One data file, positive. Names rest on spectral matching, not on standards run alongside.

MsmsSpectrum(spectrum="S1", precursorMz=168.0656, z="1+", peaks=[(138.0550, 999, "C7H8NO2+ (loss of CH2O)"), (124.0759, 949, "C7H10NO+ (loss of CO2)"), (128.0707, 635), (142.0864, 536), (100.0762, 517), (81.0705, 424, "C6H9+ (loss of C2HNO3)"), (152.0703, 392), (154.0501, 321, "C7H8NO3+ (loss of CH2)"), (82.0658, 308, "C5H8N+ (loss of C3H2O3)"), (79.0549, 295, "C6H7+ (loss of C2H3NO3)"), (84.0449, 253, "C4H6NO+ (loss of C4H4O2)"), (96.0813, 246, "C6H10N+ (loss of C2O3)"), (110.0603, 216, "C6H8NO+ (loss of C2H2O2)"), (127.0730, 194)])
Ion formula C8H10NO3+; adduct and structure open. tR 272 s.

MsmsSpectrum(spectrum="S2", precursorMz=227.1025, z="1+", peaks=[(70.0658, 999, "C4H8N+"), (112.0760, 431, "C6H10NO+"), (114.0553, 370, "C5H8NO2+"), (82.0657, 329, "C5H8N+"), (227.1048, 308, "C10H15N2O4+ (precursor)"), (185.0925, 106, "C8H13N2O3+ (loss of C2H2O)"), (156.0663, 81, "C7H10NO3+ (loss of C3H5NO)"), (96.0450, 70, "C5H6NO+"), (124.0760, 68, "C7H10NO+"), (139.0731, 67), (98.0604, 63, "C5H8NO+"), (182.1540, 58), (157.0975, 58, "C7H13N2O2+ (loss of C3H2O2)"), (86.0972, 58, "C5H12N+")])
Ion formula C10H15N2O4+; adduct and structure open. Likely class: Carboxylic acids and derivatives. tR 276 s.

MsmsSpectrum(spectrum="S3", precursorMz=116.0709, z="1+", peaks=[(116.0709, 999, "C5H10NO2+ (precursor)"), (72.0815, 657, "C4H10N+ (loss of CO2)"), (93.0372, 611), (70.0659, 253, "C4H8N+ (loss of CH2O2)"), (84.0450, 244, "C4H6NO+ (loss of CH4O)"), (73.0655, 145, "C4H9O+ (loss of HNCO)"), (75.0267, 136), (88.0763, 99, "C4H10NO+ (loss of CO)"), (74.0607, 68, "C3H8NO+ (loss of C2H2O)"), (74.9316, 68), (98.0605, 32, "C5H8NO+ (loss of H2O)"), (88.0479, 17), (98.0969, 14), (92.9485, 13)])
Likely formula C5H9NO2 ([M+H]+, ion C5H10NO2+). tR 286 s.

MsmsSpectrum(spectrum="S4", precursorMz=281.1495, z="1+", peaks=[(136.0758, 999, "C8H10NO+ tyrosine immonium"), (72.0815, 327, "C4H10N+ valine immonium"), (119.0495, 126, "C8H7O+"), (127.0729, 113), (91.0547, 106, "C7H7+ benzyl/tropylium"), (139.0730, 58), (182.0817, 39, "C9H12NO3+ (loss of C5H9NO)"), (221.0634, 33), (121.0651, 28, "C8H9O+"), (235.1439, 27, "C13H19N2O2+ (loss of CH2O2)"), (220.0600, 22), (116.0710, 19, "C5H10NO2+ (*NC(C(=O)O)C(C)C)"), (165.0544, 18, "C9H9O3+"), (118.0865, 17, "C5H12NO2+ (*NC(C(=O)O)C(C)C)")])
Level 2: Tyrosyl-Valine | C14H20N2O4 | [M+H]+ | CC(C)C(NC(=O)C(N)Cc1ccc(O)cc1)C(=O)O. Compound class: Organic acids and derivatives / Carboxylic acids and derivatives. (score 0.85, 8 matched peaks). tR 281 s.

MsmsSpectrum(spectrum="S5", precursorMz=130.0863, z="1+", peaks=[(88.0762, 999, "C4H10NO+ (loss of C2H2O)"), (130.0863, 260, "C6H12NO2+ (precursor)"), (84.0450, 199, "C4H6NO+ (loss of C2H6O)"), (70.0658, 74, "C4H8N+ (loss of C2H4O2)"), (84.0814, 24), (71.0498, 21), (88.9085, 17), (112.0760, 13)])
Likely formula C6H11NO2 ([M+H]+, ion C6H12NO2+). tR 274 s.

MsmsSpectrum(spectrum="S6", precursorMz=274.1397, z="1+", peaks=[(114.0553, 999, "C5H8NO2+"), (161.0921, 703, "C6H13N2O3+"), (143.0816, 653, "C6H11N2O2+"), (98.0606, 528, "C5H8NO+"), (144.0655, 406, "C6H10NO3+"), (101.0715, 316, "C4H9N2O+"), (86.0970, 279, "C5H12N+"), (84.0450, 246, "C4H6NO+"), (72.0450, 241, "C3H6NO+"), (115.0870, 200, "C5H11N2O+"), (131.0818, 161, "C5H11N2O2+"), (274.1395, 119, "C11H20N3O5+ (precursor)"), (125.0710, 117, "C6H9N2O+"), (157.1333, 113, "C8H17N2O+")])
Likely formula C11H19N3O5 ([M+H]+, ion C11H20N3O5+). tR 278 s.
Candidates for C11H19N3O5 [M+H]+, with the chance of each: 13% CNC(=O)CCC(NC(=O)CCNC(C)=O)C(=O)O (in silico); 12% CC(=O)NC(C)C(=O)NC(C)C(=O)NC(C)C(=O)O; 75% something else

MsmsSpectrum(spectrum="S7", precursorMz=175.0601, z="1+", peaks=[(87.0446, 999, "C4H7O2+ (loss of C3H4O3)"), (115.0393, 627, "C5H7O3+ (loss of C2H4O2)"), (103.0394, 342, "C4H7O3+ (loss of C3H4O2)"), (83.0134, 223, "C4H3O2+ (loss of C3H8O3)"), (71.0135, 203, "C3H3O2+"), (175.0606, 171, "C7H11O5+ (precursor)"), (75.0447, 125, "C3H7O2+"), (151.9385, 110), (101.0601, 82, "C5H9O2+ (loss of C2H2O3)"), (131.0341, 65, "C5H7O4+ (loss of C2H4O)"), (157.0496, 59, "C7H9O4+ (loss of H2O)"), (101.0239, 58, "C4H5O3+ (loss of C3H6O2)"), (129.0545, 52, "C6H9O3+ (loss of CH2O2)"), (92.9003, 43)])
Ion formula C7H11O5+; adduct and structure open. tR 270 s.

MsmsSpectrum(spectrum="S8", precursorMz=190.1073, z="1+", peaks=[(154.0863, 999, "C8H12NO2+ (loss of 2 H2O)"), (172.0970, 673, "C8H14NO3+ (loss of H2O)"), (144.1020, 431, "C7H14NO2+ (loss of CH2O2)"), (162.0550, 425), (166.9431, 138), (101.0602, 95, "C5H9O2+ (loss of C3H7NO2)"), (126.0916, 66, "C7H12NO+ (loss of CH2O2 + H2O)"), (111.0449, 60, "C6H7O2+ (loss of C2H9NO2)"), (83.0496, 59, "C5H7O+"), (107.9064, 55), (110.0604, 52, "C6H8NO+ (loss of C2H8O3)"), (143.9265, 50), (129.0549, 47, "C6H9O3+ (loss of C2H7NO)"), (82.0658, 46, "C5H8N+")])
Ion formula C8H16NO4+; adduct and structure open. tR 271 s.

MsmsSpectrum(spectrum="S9", precursorMz=124.0759, z="1+", peaks=[(124.0759, 999, "C7H10NO+ (precursor)"), (96.0812, 215, "C6H10N+ (loss of CO)"), (112.0396, 110), (96.0448, 91, "C5H6NO+ (loss of C2H4)"), (80.0501, 51, "C5H6N+ (loss of C2H4O)"), (81.0704, 28, "C6H9+ (loss of HNCO)"), (82.0659, 23, "C5H8N+ (loss of C2H2O)"), (79.0548, 22, "C6H7+ (loss of CH3NO)"), (81.0579, 11), (94.0656, 10, "C6H8N+ (loss of CH2O)"), (109.0527, 9), (81.0534, 8), (82.0294, 8), (78.0344, 6)])
Ion formula C7H10NO+; adduct and structure open. tR 282 s.

MsmsSpectrum(spectrum="S10", precursorMz=172.0968, z="1+", peaks=[(154.0863, 999, "C8H12NO2+ (loss of H2O)"), (172.0969, 446, "C8H14NO3+ (precursor)"), (144.1020, 174, "C7H14NO2+ (loss of CO)"), (126.0916, 108, "C7H12NO+ (loss of CH2O2)"), (110.0604, 105, "C6H8NO+ (loss of C2H6O2)"), (82.0658, 96, "C5H8N+ (loss of C3H6O3)"), (148.9772, 55), (98.0606, 44, "C5H8NO+ (loss of C3H6O2)"), (112.0761, 43, "C6H10NO+ (loss of C2H4O2)"), (125.9612, 29), (126.0552, 27), (130.9668, 27), (83.0497, 27), (130.0864, 24)])
Ion formula C8H14NO3+; adduct and structure open. tR 269 s.

MsmsSpectrum(spectrum="S11", precursorMz=207.0990, z="1+", peaks=[(207.0986, 999, "C8H11N6O+ (precursor)"), (179.1040, 808, "C7H11N6+ (loss of CO)"), (165.0778, 57, "C7H9N4O+ (loss of CH2N2)"), (137.0820, 56, "C6H9N4+ (loss of C2H2N2O)"), (81.0339, 27), (139.0727, 24), (70.0657, 18), (189.1030, 16), (190.0718, 16), (105.0704, 16), (81.0706, 14), (189.0883, 13), (133.0648, 13), (95.0609, 13)])
Ion formula probably C8H11N6O+. tR 266 s.
Candidates for C8H12N6O2 [M+H-H2O]+, with the chance of each: 12% Nc1nc(N)nc(N2CCCC2C(=O)O)n1 (in silico); 88% something else

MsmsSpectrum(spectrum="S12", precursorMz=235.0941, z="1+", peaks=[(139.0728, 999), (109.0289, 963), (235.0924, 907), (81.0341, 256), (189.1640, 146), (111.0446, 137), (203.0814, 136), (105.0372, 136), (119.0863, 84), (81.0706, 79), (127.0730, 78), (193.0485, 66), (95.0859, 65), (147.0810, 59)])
Unknown. tR 265 s.

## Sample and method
The study covers: Fungi, Bacteria, Eukaryota
Preparation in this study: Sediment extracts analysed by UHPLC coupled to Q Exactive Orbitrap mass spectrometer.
This injection: method: UHPLC Q Exactive Orbitrap; material: ocean sediment
Data set: Ocean Sediments
